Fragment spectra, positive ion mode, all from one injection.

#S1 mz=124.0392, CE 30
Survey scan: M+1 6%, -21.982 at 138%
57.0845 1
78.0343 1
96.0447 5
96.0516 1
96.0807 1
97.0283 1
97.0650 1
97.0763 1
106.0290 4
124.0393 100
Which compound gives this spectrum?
C6H6NO2+; most likely C6H5NO2 as [M+H]+. No structure assigned. RT 0.4 min.
Assigned peaks: 78.0343 = C5H4N+ loss of CH2O2; 96.0447 = C5H6NO+ loss of CO; 97.0283 = C5H5O2+ loss of HCN; 106.0290 = C6H4NO+ loss of H2O; 124.0393 = C6H6NO2+ (precursor)
Possible structures for C6H5NO2 [M+H]+ (probability): Picolinic acid, O=C(O)c1ccccn1: 47%; not listed: 53%

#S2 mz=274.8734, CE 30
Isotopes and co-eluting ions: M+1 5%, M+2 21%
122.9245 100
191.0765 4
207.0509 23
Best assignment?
Unknown. RT 0.6 min.

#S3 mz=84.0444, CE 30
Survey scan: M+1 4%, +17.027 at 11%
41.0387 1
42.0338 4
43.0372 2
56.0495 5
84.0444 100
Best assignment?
Composition C4H6NO+; not identified further. RT 0.4 min.
Assigned peaks: 41.0387 = C3H5+ loss of HNCO; 42.0338 = C2H4N+ loss of C2H2O; 56.0495 = C3H6N+ loss of CO; 84.0444 = C4H6NO+ (precursor)

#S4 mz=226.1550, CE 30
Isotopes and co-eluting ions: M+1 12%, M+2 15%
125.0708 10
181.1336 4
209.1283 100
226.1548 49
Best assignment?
C11H20N3O2+; most likely C11H19N3O2 as [M+H]+. No structure assigned. RT 0.7 min.
Assigned peaks: 125.0708 = C6H9N2O+; 181.1336 = C10H17N2O+ loss of CH3NO; 209.1283 = C11H17N2O2+ loss of NH3; 226.1548 = C11H20N3O2+ (precursor)
Possible structures for C11H19N3O2 [M+H]+ (probability): NCCCCC1NC(=O)C2CCCN2C1=O: 40%; not listed: 60%

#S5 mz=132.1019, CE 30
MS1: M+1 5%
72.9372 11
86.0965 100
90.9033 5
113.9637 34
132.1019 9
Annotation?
C6H14NO2+; most likely C6H13NO2 as [M+H]+. No structure assigned. Class: Carboxylic acids and derivatives. RT 0.5 min.
Assigned peaks: 86.0965 = C5H12N+ loss of CH2O2; 132.1019 = C6H14NO2+ (precursor)
Possible structures for C6H13NO2 [M+H]+ (probability): Leucine, CC(C)CC(N)C(=O)O: 29%; Isoleucine, CCC(C)C(N)C(=O)O: 12%; Norleucine, CCCCC(N)C(=O)O: 5%; not listed: 54%

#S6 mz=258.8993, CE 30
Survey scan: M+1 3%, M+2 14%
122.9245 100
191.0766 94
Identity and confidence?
No confident match or formula. RT 0.6 min.

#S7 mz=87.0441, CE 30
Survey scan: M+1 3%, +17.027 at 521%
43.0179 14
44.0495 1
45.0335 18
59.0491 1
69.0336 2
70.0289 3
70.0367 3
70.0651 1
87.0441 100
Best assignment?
Composition C4H7O2+; not identified further. RT 0.7 min.
Assigned peaks: 43.0179 = C2H3O+ loss of C2H4O; 45.0335 = C2H5O+ loss of C2H2O; 59.0491 = C3H7O+ loss of CO; 69.0336 = C4H5O+ loss of H2O; 87.0441 = C4H7O2+ (precursor)

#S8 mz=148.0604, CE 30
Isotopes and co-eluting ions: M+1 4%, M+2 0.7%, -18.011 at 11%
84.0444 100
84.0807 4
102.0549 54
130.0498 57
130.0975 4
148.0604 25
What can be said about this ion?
Composition C5H10NO4+; not identified further. Class: Carboxylic acids and derivatives. May be an in-source fragment. RT 0.7 min.
Assigned peaks: 84.0444 = C4H6NO+ loss of CH2O2 + H2O; 102.0549 = C4H8NO2+ loss of CH2O2; 130.0498 = C5H8NO3+ loss of H2O; 148.0604 = C5H10NO4+ (precursor)

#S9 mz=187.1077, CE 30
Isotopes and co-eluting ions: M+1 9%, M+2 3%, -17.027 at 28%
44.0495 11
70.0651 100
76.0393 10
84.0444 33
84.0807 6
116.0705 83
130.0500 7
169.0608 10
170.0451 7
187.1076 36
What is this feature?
Composition C8H15N2O3+; not identified further. RT 0.8 min.
Assigned peaks: 44.0495 = C2H6N+; 70.0651 = C4H8N+; 76.0393 = C2H6NO2+; 84.0444 = C4H6NO+; 84.0807 = C5H10N+; 116.0705 = C5H10NO2+ loss of C3H5NO; 130.0500 = C5H8NO3+ loss of C3H7N; 187.1076 = C8H15N2O3+ (precursor)

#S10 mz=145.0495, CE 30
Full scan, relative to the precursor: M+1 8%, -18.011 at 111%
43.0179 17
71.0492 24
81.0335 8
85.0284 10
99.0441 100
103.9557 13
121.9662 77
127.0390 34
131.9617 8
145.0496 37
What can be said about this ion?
Composition C6H9O4+; not identified further. RT 0.4 min.
Assigned peaks: 43.0179 = C2H3O+; 71.0492 = C4H7O+ loss of C2H2O3; 81.0335 = C5H5O+ loss of CH2O2 + H2O; 85.0284 = C4H5O2+ loss of C2H4O2; 99.0441 = C5H7O2+ loss of CH2O2; 127.0390 = C6H7O3+ loss of H2O; 145.0496 = C6H9O4+ (precursor)

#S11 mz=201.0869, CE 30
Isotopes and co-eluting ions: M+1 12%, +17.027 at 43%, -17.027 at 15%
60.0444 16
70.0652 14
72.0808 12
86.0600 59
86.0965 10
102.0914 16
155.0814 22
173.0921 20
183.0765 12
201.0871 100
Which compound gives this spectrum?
Composition C8H13N2O4+; not identified further. Class: Carboxylic acids and derivatives. RT 0.7 min.
Assigned peaks: 60.0444 = C2H6NO+; 70.0652 = C4H8N+; 72.0808 = C4H10N+; 86.0600 = C4H8NO+; 86.0965 = C5H12N+; 102.0914 = C5H12NO+ loss of C3HNO3; 155.0814 = C7H11N2O2+ loss of CH2O2; 173.0921 = C7H13N2O3+ loss of CO; 183.0765 = C8H11N2O3+ loss of H2O; 201.0871 = C8H13N2O4+ (precursor)

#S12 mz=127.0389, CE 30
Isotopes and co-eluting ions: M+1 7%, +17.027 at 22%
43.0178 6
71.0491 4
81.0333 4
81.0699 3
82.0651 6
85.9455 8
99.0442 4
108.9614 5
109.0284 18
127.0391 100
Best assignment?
Composition C6H7O3+; not identified further. RT 0.3 min.
Assigned peaks: 43.0178 = C2H3O+ loss of C4H4O2; 71.0491 = C4H7O+ loss of C2O2; 81.0333 = C5H5O+ loss of CH2O2; 99.0442 = C5H7O2+ loss of CO; 109.0284 = C6H5O2+ loss of H2O; 127.0391 = C6H7O3+ (precursor)

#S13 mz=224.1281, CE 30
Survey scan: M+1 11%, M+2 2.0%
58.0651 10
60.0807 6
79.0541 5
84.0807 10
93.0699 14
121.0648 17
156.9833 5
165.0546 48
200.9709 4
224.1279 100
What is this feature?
Composition C12H18NO3+; not identified further. RT 0.5 min.
Assigned peaks: 58.0651 = C3H8N+; 60.0807 = C3H10N+; 79.0541 = C6H7+; 84.0807 = C5H10N+; 93.0699 = C7H9+; 121.0648 = C8H9O+; 165.0546 = C9H9O3+ loss of C3H9N; 224.1279 = C12H18NO3+ (precursor)

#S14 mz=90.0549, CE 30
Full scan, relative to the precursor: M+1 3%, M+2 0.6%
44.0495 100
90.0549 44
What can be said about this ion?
C3H8NO2+; most likely C3H7NO2 as [M+H]+. No structure assigned. RT 0.7 min.
Assigned peaks: 44.0495 = C2H6N+ loss of CH2O2; 90.0549 = C3H8NO2+ (precursor)
Possible structures for C3H7NO2 [M+H]+ (probability): Alanine, CC(N)C(=O)O: 14%; Sarcosine, CNCC(=O)O: 12%; not listed: 74%

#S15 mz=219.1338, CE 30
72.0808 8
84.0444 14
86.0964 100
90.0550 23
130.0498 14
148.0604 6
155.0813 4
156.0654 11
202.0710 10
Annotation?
C9H19N2O4+; most likely C9H18N2O4 as [M+H]+. No structure assigned. Class: Carboxylic acids and derivatives. RT 0.8 min.
Assigned peaks: 72.0808 = C4H10N+; 84.0444 = C4H6NO+; 86.0964 = C5H12N+; 90.0550 = C3H8NO2+; 130.0498 = C5H8NO3+ loss of C4H11NO; 148.0604 = C5H10NO4+ loss of C4H9N; 155.0813 = C7H11N2O2+ loss of C2H8O2; 156.0654 = C7H10NO3+ loss of C2H9NO
Possible structures for C9H18N2O4 [M+H]+ (probability): isoleucylserine, CCC(C)C(N)C(=O)NC(CO)C(=O)O: 19%; not listed: 81%

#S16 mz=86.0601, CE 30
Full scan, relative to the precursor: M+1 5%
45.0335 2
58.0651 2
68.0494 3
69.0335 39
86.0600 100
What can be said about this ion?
Composition C4H8NO+; not identified further. May be an in-source fragment. RT 0.7 min.
Assigned peaks: 45.0335 = C2H5O+ loss of C2H3N; 58.0651 = C3H8N+ loss of CO; 68.0494 = C4H6N+ loss of H2O; 69.0335 = C4H5O+ loss of NH3; 86.0600 = C4H8NO+ (precursor)

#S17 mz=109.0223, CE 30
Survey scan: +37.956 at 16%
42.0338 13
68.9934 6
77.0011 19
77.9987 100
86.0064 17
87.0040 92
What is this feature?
Not annotated. RT 0.4 min.

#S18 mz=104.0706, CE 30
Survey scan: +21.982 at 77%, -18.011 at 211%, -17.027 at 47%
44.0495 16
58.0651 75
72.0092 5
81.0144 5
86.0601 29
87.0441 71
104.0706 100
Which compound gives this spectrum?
C4H10NO2+; most likely C4H9NO2 as [M+H]+. No structure assigned. RT 0.4 min.
Assigned peaks: 44.0495 = C2H6N+ loss of C2H4O2; 58.0651 = C3H8N+ loss of CH2O2; 86.0601 = C4H8NO+ loss of H2O; 87.0441 = C4H7O2+ loss of NH3; 104.0706 = C4H10NO2+ (precursor)
Possible structures for C4H9NO2 [M+H]+ (probability): gamma-Aminobutyric acid, NCCCC(=O)O: 21%; not listed: 79%

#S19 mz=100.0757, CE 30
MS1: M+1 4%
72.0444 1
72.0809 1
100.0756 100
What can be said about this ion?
Composition C5H10NO+; not identified further. RT 0.7 min.
Assigned peaks: 72.0444 = C3H6NO+ loss of C2H4; 72.0809 = C4H10N+ loss of CO; 100.0756 = C5H10NO+ (precursor)

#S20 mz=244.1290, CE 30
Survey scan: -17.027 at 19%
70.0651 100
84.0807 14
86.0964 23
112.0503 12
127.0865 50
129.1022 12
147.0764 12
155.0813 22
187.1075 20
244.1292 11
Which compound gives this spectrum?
Composition C10H18N3O4+; not identified further. RT 0.7 min.
Assigned peaks: 70.0651 = C4H8N+; 84.0807 = C5H10N+; 86.0964 = C5H12N+; 112.0503 = C4H6N3O+; 127.0865 = C6H11N2O+; 129.1022 = C6H13N2O+; 147.0764 = C5H11N2O3+ loss of C5H7NO; 155.0813 = C7H11N2O2+ loss of C3H7NO2; 187.1075 = C8H15N2O3+ loss of C2H3NO; 244.1292 = C10H18N3O4+ (precursor)

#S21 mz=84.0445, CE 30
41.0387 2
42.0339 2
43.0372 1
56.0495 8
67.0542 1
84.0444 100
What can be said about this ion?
Composition C4H6NO+; not identified further. May be an in-source fragment. RT 0.8 min.
Assigned peaks: 41.0387 = C3H5+ loss of HNCO; 42.0339 = C2H4N+ loss of C2H2O; 56.0495 = C3H6N+ loss of CO; 84.0444 = C4H6NO+ (precursor)

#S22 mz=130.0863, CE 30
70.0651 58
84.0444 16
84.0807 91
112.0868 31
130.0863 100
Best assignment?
C6H12NO2+; most likely C6H11NO2 as [M+H]+. No structure assigned. RT 0.7 min.
Assigned peaks: 70.0651 = C4H8N+ loss of C2H4O2; 84.0444 = C4H6NO+ loss of C2H6O; 84.0807 = C5H10N+ loss of CH2O2; 130.0863 = C6H12NO2+ (precursor)
Possible structures for C6H11NO2 [M+H]+ (probability): Pipecolic acid, O=C(O)C1CCCCN1: 29%; not listed: 71%

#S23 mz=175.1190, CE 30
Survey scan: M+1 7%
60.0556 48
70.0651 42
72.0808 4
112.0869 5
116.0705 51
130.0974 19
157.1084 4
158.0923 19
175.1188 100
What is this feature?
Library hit: Arginine; C6H14N4O2; [M+H]+; N=C(N)NCCCC(N)C(=O)O. RT 0.5 min.
Assigned peaks: 70.0651 = C4H8N+; 72.0808 = C4H10N+; 112.0869 = C5H10N3+ loss of CH5NO2; 116.0705 = C5H10NO2+ loss of CH5N3; 130.0974 = C5H12N3O+ loss of CH3NO; 157.1084 = C6H13N4O+ loss of H2O; 158.0923 = C6H12N3O2+ loss of NH3; 175.1188 = C6H15N4O2+ (precursor)

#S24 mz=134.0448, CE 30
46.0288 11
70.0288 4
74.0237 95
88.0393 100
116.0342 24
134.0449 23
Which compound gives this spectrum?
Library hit: Aspartic acid; C4H7NO4; [M+H]+; NC(CC(=O)O)C(=O)O. RT 0.7 min.
Assigned peaks: 46.0288 = CH4NO+ loss of C3H4O3; 70.0288 = C3H4NO+ loss of CH2O2 + H2O; 74.0237 = C2H4NO2+ loss of C2H4O2; 88.0393 = C3H6NO2+ loss of CH2O2; 116.0342 = C4H6NO3+ loss of H2O; 134.0449 = C4H8NO4+ (precursor)

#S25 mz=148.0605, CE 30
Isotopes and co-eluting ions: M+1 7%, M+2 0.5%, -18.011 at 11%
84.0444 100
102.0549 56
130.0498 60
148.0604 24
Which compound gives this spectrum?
Putatively glutamic acid (C5H9NO4, [M+H]+): NC(CCC(=O)O)C(=O)O. RT 0.7 min.
Assigned peaks: 84.0444 = C4H6NO+ loss of CH2O2 + H2O; 102.0549 = C4H8NO2+ loss of CH2O2; 130.0498 = C5H8NO3+ loss of H2O; 148.0604 = C5H10NO4+ (precursor)

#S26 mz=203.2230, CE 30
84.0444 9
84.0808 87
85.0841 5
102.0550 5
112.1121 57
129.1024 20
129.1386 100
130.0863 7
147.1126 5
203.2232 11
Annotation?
[M+H]+ of Spermine (C10H26N4); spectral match. C(CN)CNCCCCNCCCN. RT 0.5 min.
Assigned peaks: 84.0808 = C5H10N+; 129.1386 = C7H17N2+ loss of C3H10N2; 203.2232 = C10H27N4+ (precursor)

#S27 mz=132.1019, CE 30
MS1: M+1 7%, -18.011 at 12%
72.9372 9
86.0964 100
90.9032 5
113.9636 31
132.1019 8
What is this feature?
C6H14NO2+; most likely C6H13NO2 as [M+H]+. No structure assigned. RT 0.4 min.
Assigned peaks: 86.0964 = C5H12N+ loss of CH2O2; 132.1019 = C6H14NO2+ (precursor)
Possible structures for C6H13NO2 [M+H]+ (probability): Leucine, CC(C)CC(N)C(=O)O: 29%; Isoleucine, CCC(C)C(N)C(=O)O: 12%; Norleucine, CCCCC(N)C(=O)O: 5%; not listed: 54%

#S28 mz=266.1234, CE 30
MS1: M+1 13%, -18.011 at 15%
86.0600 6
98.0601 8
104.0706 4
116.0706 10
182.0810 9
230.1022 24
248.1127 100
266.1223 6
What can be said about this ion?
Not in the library, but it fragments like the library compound (O=CC(NCC(O)CO)C(O)C(O)C(O)CO) offset by +12.0000 = +C. Formula C10H19NO7, [M+H]+. The scaffold is a hypothesis. RT 0.7 min.
Assigned peaks: 86.0600 = C4H8NO+; 98.0601 = C5H8NO+; 104.0706 = C4H10NO2+; 116.0706 = C5H10NO2+; 182.0810 = C9H12NO3+ loss of CH8O4; 230.1022 = C10H16NO5+ loss of 2 H2O; 248.1127 = C10H18NO6+ loss of H2O; 266.1223 = C10H20NO7+ (precursor)

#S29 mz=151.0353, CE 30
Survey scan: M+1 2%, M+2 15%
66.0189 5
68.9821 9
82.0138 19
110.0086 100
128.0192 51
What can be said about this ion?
No annotation. RT 0.5 min.

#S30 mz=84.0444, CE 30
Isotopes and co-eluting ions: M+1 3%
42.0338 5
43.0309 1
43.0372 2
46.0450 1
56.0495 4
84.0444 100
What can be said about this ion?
Composition C4H6NO+; not identified further. RT 0.4 min.
Assigned peaks: 42.0338 = C2H4N+ loss of C2H2O; 56.0495 = C3H6N+ loss of CO; 84.0444 = C4H6NO+ (precursor)

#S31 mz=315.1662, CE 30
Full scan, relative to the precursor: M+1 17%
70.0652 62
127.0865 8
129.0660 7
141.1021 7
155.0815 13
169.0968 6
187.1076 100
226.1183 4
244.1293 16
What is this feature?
C13H23N4O5+; most likely C13H22N4O5 as [M+H]+. No structure assigned. RT 0.7 min.
Assigned peaks: 70.0652 = C4H8N+; 127.0865 = C6H11N2O+; 129.0660 = C5H9N2O2+; 141.1021 = C7H13N2O+; 155.0815 = C7H11N2O2+; 169.0968 = C8H13N2O2+; 187.1076 = C8H15N2O3+; 226.1183 = C10H16N3O3+ loss of C3H7NO2; 244.1293 = C10H18N3O4+ loss of C3H5NO
Possible structures for C13H22N4O5 [M+H]+ (probability): CC(N)C(=O)NCC(=O)N1CCCC1C(=O)NC(C)C(=O)O (in silico): 21%; not listed: 79%

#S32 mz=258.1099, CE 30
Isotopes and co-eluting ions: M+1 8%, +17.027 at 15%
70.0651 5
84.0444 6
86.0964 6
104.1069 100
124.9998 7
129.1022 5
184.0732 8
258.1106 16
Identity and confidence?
Neutral formula C8H20NO6P ([M+H]+); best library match Glycero-3-phosphocholine, SMILES C[N+](C)(C)CCOP(=O)([O-])OCC(O)CO. RT 0.7 min.
Assigned peaks: 86.0964 = C5H12N+; 104.1069 = C5H14NO+; 124.9998 = C2H6O4P+; 184.0732 = C5H15NO4P+ loss of C3H6O2; 258.1106 = C8H21NO6P+ (precursor)

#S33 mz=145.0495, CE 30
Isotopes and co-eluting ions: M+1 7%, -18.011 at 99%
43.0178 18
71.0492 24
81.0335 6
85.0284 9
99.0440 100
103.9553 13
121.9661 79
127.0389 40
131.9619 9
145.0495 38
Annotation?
Composition C6H9O4+; not identified further. RT 0.4 min.
Assigned peaks: 43.0178 = C2H3O+; 71.0492 = C4H7O+ loss of C2H2O3; 81.0335 = C5H5O+ loss of CH2O2 + H2O; 85.0284 = C4H5O2+ loss of C2H4O2; 99.0440 = C5H7O2+ loss of CH2O2; 127.0389 = C6H7O3+ loss of H2O; 145.0495 = C6H9O4+ (precursor)

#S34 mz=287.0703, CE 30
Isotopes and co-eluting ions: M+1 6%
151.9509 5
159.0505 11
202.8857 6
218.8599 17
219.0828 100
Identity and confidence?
No confident match or formula. RT 0.6 min.

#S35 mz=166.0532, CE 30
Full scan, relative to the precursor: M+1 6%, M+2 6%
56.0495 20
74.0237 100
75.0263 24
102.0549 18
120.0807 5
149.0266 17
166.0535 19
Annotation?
[M+H]+, C5H11NO3S, CS(=O)CCC(N)C(=O)O, Methionine sulfoxide [level 2]. RT 0.7 min.
Assigned peaks: 56.0495 = C3H6N+; 74.0237 = C2H4NO2+ loss of C3H8OS; 102.0549 = C4H8NO2+ loss of CH4OS; 149.0266 = C5H9O3S+ loss of NH3; 166.0535 = C5H12NO3S+ (precursor)

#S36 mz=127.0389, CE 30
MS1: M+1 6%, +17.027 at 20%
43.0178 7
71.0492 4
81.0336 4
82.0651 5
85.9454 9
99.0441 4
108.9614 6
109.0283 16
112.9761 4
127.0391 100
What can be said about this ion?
Composition C6H7O3+; not identified further. RT 0.4 min.
Assigned peaks: 43.0178 = C2H3O+ loss of C4H4O2; 71.0492 = C4H7O+ loss of C2O2; 81.0336 = C5H5O+ loss of CH2O2; 99.0441 = C5H7O2+ loss of CO; 109.0283 = C6H5O2+ loss of H2O; 127.0391 = C6H7O3+ (precursor)

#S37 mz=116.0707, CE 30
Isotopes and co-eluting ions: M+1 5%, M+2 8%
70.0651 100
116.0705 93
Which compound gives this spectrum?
Composition C5H10NO2+; not identified further. May be an in-source fragment. RT 0.7 min.
Assigned peaks: 70.0651 = C4H8N+ loss of CH2O2; 116.0705 = C5H10NO2+ (precursor)

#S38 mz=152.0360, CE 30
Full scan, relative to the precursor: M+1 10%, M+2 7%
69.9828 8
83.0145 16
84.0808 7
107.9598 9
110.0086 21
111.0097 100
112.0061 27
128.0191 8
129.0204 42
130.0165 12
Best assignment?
Unknown. RT 0.5 min.

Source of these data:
Source: Lacticaseibacillus casei
MS platform: Thermo Orbitrap Exploris 120
Sample: treatment: hydrogen peroxide oxidative stress; material: bacterial cells; method: positive ion mode, reversed phase; genotype: evolved strain; medium: MRS; dose: 1.5 mM; time: 2 hours
Project: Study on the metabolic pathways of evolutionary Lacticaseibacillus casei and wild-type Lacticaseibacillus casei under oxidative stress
